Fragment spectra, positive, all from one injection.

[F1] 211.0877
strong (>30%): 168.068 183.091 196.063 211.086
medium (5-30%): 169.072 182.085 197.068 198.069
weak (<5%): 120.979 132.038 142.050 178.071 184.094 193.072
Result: Best structure, with high confidence: Pyocyanin, C[n+]1c2ccccc2nc2c([O-])cccc21 (C13H10N2O, [M+H]+). Likely class: Diazanaphthalenes. Confidence 0.90. Eluted at 1.7 min.
Chance of each structure for C13H10N2O [M+H]+: 90% Pyocyanin, C[n+]1c2ccccc2nc2c([O-])cccc21; 10% not listed

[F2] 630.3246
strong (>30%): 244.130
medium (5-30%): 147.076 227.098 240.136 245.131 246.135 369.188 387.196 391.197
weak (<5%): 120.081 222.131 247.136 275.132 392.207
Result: Likely formula C30H43N7O8 ([M+H]+, ion C30H44N7O8+). Likely class: Polypeptides. Confidence 0.94. Eluted at 2.2 min.
Chance of each structure for C30H43N7O8 [M+H]+: 23% NCCCCC(NC(=O)C1CCC(=O)N1)C(=O)NC(Cc1ccccc1)C(=O)N1CCCC1C(=O)NC(CCC(N)=O)C(=O)O (in silico); 77% not listed

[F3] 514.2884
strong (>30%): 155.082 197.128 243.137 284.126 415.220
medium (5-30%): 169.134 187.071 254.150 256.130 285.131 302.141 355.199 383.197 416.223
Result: Likely formula C23H39N5O8 ([M+H]+, ion C23H40N5O8+). Confidence 0.96. Eluted at 2.2 min.

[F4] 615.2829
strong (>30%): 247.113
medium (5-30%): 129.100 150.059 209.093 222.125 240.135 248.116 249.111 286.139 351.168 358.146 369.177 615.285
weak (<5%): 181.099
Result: Likely formula C26H42N6O9S ([M+H]+, ion C26H43N6O9S+). Confidence 0.97. Eluted at 1.9 min.
Chance of each structure for C26H42N6O9S [M+H]+: 22% CSCCC(NC(=O)C1CCCN1C(=O)C(CCC(=O)O)NC(=O)C(CCCCN)NC(=O)C1CCC(=O)N1)C(=O)O (in silico); 78% not listed

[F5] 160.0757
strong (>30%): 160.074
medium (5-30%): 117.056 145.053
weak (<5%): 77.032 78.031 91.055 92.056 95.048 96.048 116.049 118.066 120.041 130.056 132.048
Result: Likely formula C10H9NO ([M+H]+, ion C10H10NO+). Likely class: Quinolines and derivatives. Confidence 0.97. Eluted at 2.0 min.
Chance of each structure for C10H9NO [M+H]+: 36% 6-methoxyquinoline, COc1ccc2ncccc2c1; 6% Hydroxymethylquinoline, Cc1cc(O)c2ccccc2n1; 5% 1-(7H-cyclopenta[c]pyridin-5-yl)ethanone, CC(=O)C1=CCc2cnccc21; 53% not listed

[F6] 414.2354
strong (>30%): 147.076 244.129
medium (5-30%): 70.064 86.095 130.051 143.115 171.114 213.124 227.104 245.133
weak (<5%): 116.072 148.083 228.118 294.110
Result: Likely formula C18H31N5O6 ([M+H]+, ion C18H32N5O6+). Likely class: Polypeptides. Confidence 0.96. Eluted at 1.8 min.
Chance of each structure for C18H31N5O6 [M+H]+: 11% CCC(C)C(NC(=O)CN)C(=O)N1CCCC1C(=O)NC(CCC(N)=O)C(=O)O (in silico); 5% CC(C)CC(NC(=O)CN)C(=O)N1CCCC1C(=O)NC(CCC(N)=O)C(=O)O (in silico); 84% not listed

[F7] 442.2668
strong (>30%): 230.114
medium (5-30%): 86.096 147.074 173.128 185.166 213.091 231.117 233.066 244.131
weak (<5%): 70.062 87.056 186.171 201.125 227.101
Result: Likely formula C20H35N5O6 ([M+H]+, ion C20H36N5O6+). Confidence 0.97. Eluted at 1.7 min.
Chance of each structure for C20H35N5O6 [M+H]+: 9% CCC(C)C(N)C(=O)NC(C(=O)N1CCCC1C(=O)NC(CC(N)=O)C(=O)O)C(C)C (in silico); 6% CC(C)CC(N)C(=O)NC(C(=O)N1CCCC1C(=O)NC(CC(N)=O)C(=O)O)C(C)C (in silico); 85% not listed

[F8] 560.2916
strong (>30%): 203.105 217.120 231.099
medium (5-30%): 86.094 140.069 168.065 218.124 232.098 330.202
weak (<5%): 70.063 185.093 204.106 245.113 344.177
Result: Likely formula C24H41N5O10 ([M+H]+, ion C24H42N5O10+). Likely class: Polypeptides. Confidence 0.99. Eluted at 2.1 min.
Chance of each structure for C24H41N5O10 [M+H]+: 12% CCC(C)C(NC(=O)C(CCC(=O)O)NC(=O)C(N)C(C)O)C(=O)N1CCCC1C(=O)NC(C(=O)O)C(C)O (in silico); 7% CC(C)CC(NC(=O)C(CCC(=O)O)NC(=O)C(N)C(C)O)C(=O)N1CCCC1C(=O)NC(C(=O)O)C(C)O (in silico); 81% not listed

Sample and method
Source: Pseudomonas aeruginosa
Mass spectrometer: microTOF LC
Strain: PA14
Genotype: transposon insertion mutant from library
Extract: ethyl acetate/methanol
Title: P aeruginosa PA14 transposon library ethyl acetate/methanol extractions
Tags: proteomics
